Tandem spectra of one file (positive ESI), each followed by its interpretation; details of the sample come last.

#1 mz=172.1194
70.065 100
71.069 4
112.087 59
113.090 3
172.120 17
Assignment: Ion formula C6H14N5O+; adduct and structure open. Estimated probability 0.98. Retention time: 0.3 min.
Peak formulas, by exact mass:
  m/z 172.120 C6H14N5O+ precursor
  m/z 112.087 C5H10N3+ loss of CH4N2O
  m/z 70.065 C4H8N+ loss of C2H6N4O

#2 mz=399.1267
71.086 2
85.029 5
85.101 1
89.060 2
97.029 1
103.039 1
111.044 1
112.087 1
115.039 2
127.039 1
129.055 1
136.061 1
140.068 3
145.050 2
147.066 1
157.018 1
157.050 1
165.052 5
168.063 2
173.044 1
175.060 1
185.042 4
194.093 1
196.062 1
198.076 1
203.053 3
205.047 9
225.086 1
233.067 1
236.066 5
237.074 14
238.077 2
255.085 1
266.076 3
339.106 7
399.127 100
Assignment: Ion C16H24NaO10+, likely [M+Na]+ of C16H24O10; structure open. Estimated probability 0.95. Retention time: 0.4 min.
Peak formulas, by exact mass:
  m/z 399.127 C16H24NaO10+ precursor
  m/z 339.106 C14H20NaO8+ loss of C2H4O2
  m/z 266.076 C11H15NaO6+•
  m/z 255.085 C10H16NaO6+ loss of C6H8O4
  m/z 237.074 C10H14NaO5+ loss of C6H10O5
  m/z 236.066 C10H13NaO5+•
  m/z 233.067 C9H13O7+ loss of C7H11NaO3
  m/z 205.047 C9H10NaO4+ loss of C7H14O6
  m/z 203.053 C6H12NaO6+ loss of C10H12O4
  m/z 185.042 C6H10NaO5+
  m/z 175.060 C7H11O5+
  m/z 173.044 C7H9O5+
  m/z 165.052 C7H10NaO3+
  m/z 157.050 C7H9O4+
  m/z 147.066 C6H11O4+
  m/z 145.050 C6H9O4+
  m/z 129.055 C6H9O3+
  m/z 127.039 C6H7O3+
  m/z 115.039 C5H7O3+
  m/z 111.044 C6H7O2+
  m/z 103.039 C4H7O3+
  m/z 97.029 C5H5O2+
  m/z 89.060 C4H9O2+
  m/z 85.101 C6H13+
  m/z 85.029 C4H5O2+
  m/z 71.086 C5H11+

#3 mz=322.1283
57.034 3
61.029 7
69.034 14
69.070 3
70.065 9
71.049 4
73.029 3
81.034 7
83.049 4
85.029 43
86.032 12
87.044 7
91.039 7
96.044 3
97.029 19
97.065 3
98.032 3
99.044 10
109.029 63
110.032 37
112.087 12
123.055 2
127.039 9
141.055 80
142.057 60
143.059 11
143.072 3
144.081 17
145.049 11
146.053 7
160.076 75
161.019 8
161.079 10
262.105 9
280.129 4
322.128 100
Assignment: Ion C16H20NO6+, likely [M+H]+ of C16H19NO6; structure open. Estimated probability 0.96. Retention time: 0.4 min.
Peak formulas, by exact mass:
  m/z 322.128 C16H20NO6+ precursor
  m/z 160.076 C10H10NO+ loss of C6H10O5
  m/z 145.049 C6H9O4+ loss of C10H11NO2
  m/z 144.081 C10H10N+ loss of C6H10O6
  m/z 141.055 C7H9O3+ loss of C9H11NO3
  m/z 127.039 C6H7O3+ loss of C10H13NO3
  m/z 109.029 C6H5O2+
  m/z 99.044 C5H7O2+
  m/z 97.029 C5H5O2+
  m/z 91.039 C3H7O3+
  m/z 87.044 C4H7O2+
  m/z 85.029 C4H5O2+
  m/z 83.049 C5H7O+
  m/z 81.034 C5H5O+
  m/z 71.049 C4H7O+
  m/z 70.065 C4H8N+
  m/z 69.034 C4H5O+
  m/z 61.029 C2H5O2+

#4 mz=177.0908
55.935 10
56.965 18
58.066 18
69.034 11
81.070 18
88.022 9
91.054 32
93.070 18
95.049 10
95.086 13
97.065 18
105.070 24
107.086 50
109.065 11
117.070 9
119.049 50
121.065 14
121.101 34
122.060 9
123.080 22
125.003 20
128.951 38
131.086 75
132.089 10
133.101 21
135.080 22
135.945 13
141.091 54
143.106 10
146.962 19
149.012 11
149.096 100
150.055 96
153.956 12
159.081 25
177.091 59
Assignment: Ion formula C11H13O2+; adduct and structure open. Estimated probability 1.00. Retention time: 1.3 min.
Peak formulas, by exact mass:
  m/z 177.091 C11H13O2+ precursor
  m/z 159.081 C11H11O+ loss of H2O
  m/z 149.096 C10H13O+ loss of CO
  m/z 135.080 C9H11O+ loss of C2H2O
  m/z 133.101 C10H13+ loss of CO2
  m/z 131.086 C10H11+ loss of CH2O2
  m/z 121.101 C9H13+ loss of C2O2
  m/z 121.065 C8H9O+ loss of C3H4O
  m/z 119.049 C8H7O+ loss of C3H6O
  m/z 117.070 C9H9+ loss of C2H4O2
  m/z 109.065 C7H9O+ loss of C4H4O
  m/z 107.086 C8H11+ loss of C3H2O2
  m/z 105.070 C8H9+ loss of C3H4O2
  m/z 97.065 C6H9O+ loss of C5H4O
  m/z 95.086 C7H11+ loss of C4H2O2
  m/z 95.049 C6H7O+ loss of C5H6O
  m/z 93.070 C7H9+ loss of C4H4O2
  m/z 91.054 C7H7+ loss of C4H6O2
  m/z 81.070 C6H9+ loss of C5H4O2
  m/z 69.034 C4H5O+ loss of C7H8O

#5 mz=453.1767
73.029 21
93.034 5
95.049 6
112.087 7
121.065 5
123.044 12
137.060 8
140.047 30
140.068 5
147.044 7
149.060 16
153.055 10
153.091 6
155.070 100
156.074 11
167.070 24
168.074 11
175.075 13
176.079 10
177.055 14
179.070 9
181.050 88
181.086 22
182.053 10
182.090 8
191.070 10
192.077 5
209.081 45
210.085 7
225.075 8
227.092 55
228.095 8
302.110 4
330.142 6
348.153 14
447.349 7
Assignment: Ion formula C22H29O10+; adduct and structure open. Class: Organooxygen compounds. Estimated probability 1.00. Retention time: 2.0 min.
Peak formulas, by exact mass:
  m/z 227.092 C11H15O5+
  m/z 225.075 C11H13O5+
  m/z 209.081 C11H13O4+
  m/z 191.070 C11H11O3+
  m/z 181.086 C10H13O3+
  m/z 181.050 C9H9O4+
  m/z 179.070 C10H11O3+
  m/z 177.055 C10H9O3+
  m/z 175.075 C11H11O2+
  m/z 167.070 C9H11O3+
  m/z 155.070 C8H11O3+
  m/z 153.091 C9H13O2+
  m/z 153.055 C8H9O3+
  m/z 149.060 C9H9O2+
  m/z 147.044 C9H7O2+
  m/z 140.047 C7H8O3+•
  m/z 137.060 C8H9O2+
  m/z 123.044 C7H7O2+
  m/z 121.065 C8H9O+
  m/z 95.049 C6H7O+
  m/z 93.034 C6H5O+
  m/z 73.029 C3H5O2+

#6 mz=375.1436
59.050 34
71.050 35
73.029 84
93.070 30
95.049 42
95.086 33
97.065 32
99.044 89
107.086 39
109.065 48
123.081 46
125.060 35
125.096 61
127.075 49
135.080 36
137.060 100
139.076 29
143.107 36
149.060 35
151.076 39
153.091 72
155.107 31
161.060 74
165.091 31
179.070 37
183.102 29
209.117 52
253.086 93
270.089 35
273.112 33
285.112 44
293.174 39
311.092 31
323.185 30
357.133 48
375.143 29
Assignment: C20H23O7+ fits the precursor and fragments; [M+H]+ of C20H22O7. Structure not assigned. Retention time: 2.3 min.
Peak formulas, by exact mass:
  m/z 375.143 C20H23O7+ precursor
  m/z 357.133 C20H21O6+ loss of H2O
  m/z 311.092 C18H15O5+ loss of C2H8O2
  m/z 285.112 C17H17O4+ loss of C3H6O3
  m/z 273.112 C16H17O4+ loss of C4H6O3
  m/z 270.089 C16H14O4+•
  m/z 253.086 C16H13O3+ loss of C4H10O4
  m/z 209.117 C12H17O3+ loss of C8H6O4
  m/z 183.102 C10H15O3+ loss of C10H8O4
  m/z 179.070 C10H11O3+ loss of C10H12O4
  m/z 165.091 C10H13O2+
  m/z 161.060 C10H9O2+
  m/z 155.107 C9H15O2+
  m/z 153.091 C9H13O2+
  m/z 151.076 C9H11O2+
  m/z 149.060 C9H9O2+
  m/z 143.107 C8H15O2+
  m/z 139.076 C8H11O2+
  m/z 137.060 C8H9O2+
  m/z 135.080 C9H11O+
  m/z 127.075 C7H11O2+
  m/z 125.096 C8H13O+
  m/z 125.060 C7H9O2+
  m/z 109.065 C7H9O+
  m/z 107.086 C8H11+
  m/z 99.044 C5H7O2+
  m/z 97.065 C6H9O+
  m/z 95.086 C7H11+
  m/z 95.049 C6H7O+
  m/z 93.070 C7H9+
  m/z 73.029 C3H5O2+
  m/z 71.050 C4H7O+
  m/z 59.050 C3H7O+

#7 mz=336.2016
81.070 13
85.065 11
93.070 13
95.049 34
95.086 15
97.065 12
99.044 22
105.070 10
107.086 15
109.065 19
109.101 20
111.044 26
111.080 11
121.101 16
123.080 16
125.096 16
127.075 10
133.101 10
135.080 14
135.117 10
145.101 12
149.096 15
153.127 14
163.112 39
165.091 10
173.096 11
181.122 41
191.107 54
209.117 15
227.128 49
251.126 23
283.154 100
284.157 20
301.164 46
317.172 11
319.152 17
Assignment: Ion C15H30NO7+, likely [M+NH4]+ of C15H26O7; structure open. Estimated probability 0.92. Retention time: 2.3 min.
Peak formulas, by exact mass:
  m/z 301.164 C15H25O6+ loss of H2O + NH3
  m/z 283.154 C15H23O5+ loss of 2 H2O + NH3
  m/z 227.128 C12H19O4+ loss of C3H11NO3
  m/z 209.117 C12H17O3+ loss of C3H13NO4
  m/z 191.107 C12H15O2+ loss of C3H15NO5
  m/z 181.122 C11H17O2+ loss of C4H13NO5
  m/z 173.096 C12H13O+ loss of C3H17NO6
  m/z 165.091 C10H13O2+ loss of C5H17NO5
  m/z 163.112 C11H15O+ loss of C4H15NO6
  m/z 153.127 C10H17O+ loss of C5H13NO6
  m/z 149.096 C10H13O+ loss of C5H17NO6
  m/z 145.101 C11H13+ loss of C4H17NO7
  m/z 135.117 C10H15+
  m/z 135.080 C9H11O+
  m/z 133.101 C10H13+
  m/z 127.075 C7H11O2+
  m/z 125.096 C8H13O+
  m/z 121.101 C9H13+
  m/z 111.080 C7H11O+
  m/z 111.044 C6H7O2+
  m/z 109.101 C8H13+
  m/z 109.065 C7H9O+
  m/z 107.086 C8H11+
  m/z 105.070 C8H9+
  m/z 99.044 C5H7O2+
  m/z 97.065 C6H9O+
  m/z 95.086 C7H11+
  m/z 95.049 C6H7O+
  m/z 93.070 C7H9+
  m/z 85.065 C5H9O+
  m/z 81.070 C6H9+

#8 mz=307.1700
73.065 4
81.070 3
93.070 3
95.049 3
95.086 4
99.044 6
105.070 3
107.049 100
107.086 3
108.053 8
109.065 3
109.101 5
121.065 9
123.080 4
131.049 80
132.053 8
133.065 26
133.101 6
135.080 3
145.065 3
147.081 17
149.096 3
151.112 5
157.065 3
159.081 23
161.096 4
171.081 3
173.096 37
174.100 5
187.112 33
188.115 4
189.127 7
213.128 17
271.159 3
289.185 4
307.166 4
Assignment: Ion formula C21H23O2+; adduct and structure open. Estimated probability 0.98. Retention time: 2.5 min.
Peak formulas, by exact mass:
  m/z 307.166 C21H23O2+ precursor
  m/z 213.128 C15H17O+ loss of C6H6O
  m/z 189.127 C13H17O+ loss of C8H6O
  m/z 187.112 C13H15O+ loss of C8H8O
  m/z 173.096 C12H13O+ loss of C9H10O
  m/z 161.096 C11H13O+ loss of C10H10O
  m/z 159.081 C11H11O+ loss of C10H12O
  m/z 151.112 C10H15O+ loss of C11H8O
  m/z 147.081 C10H11O+ loss of C11H12O
  m/z 133.101 C10H13+ loss of C11H10O2
  m/z 133.065 C9H9O+ loss of C12H14O
  m/z 131.049 C9H7O+ loss of C12H16O
  m/z 121.065 C8H9O+ loss of C13H14O
  m/z 109.101 C8H13+ loss of C13H10O2
  m/z 107.049 C7H7O+
  m/z 99.044 C5H7O2+
  m/z 95.086 C7H11+

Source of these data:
Organism or sample type: Homo sapiens
Acquired on: Q Exactive
Extract: ethanol-water (9:1)
Material: oral cavity swab
Method: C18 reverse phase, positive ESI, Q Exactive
Time: day 1
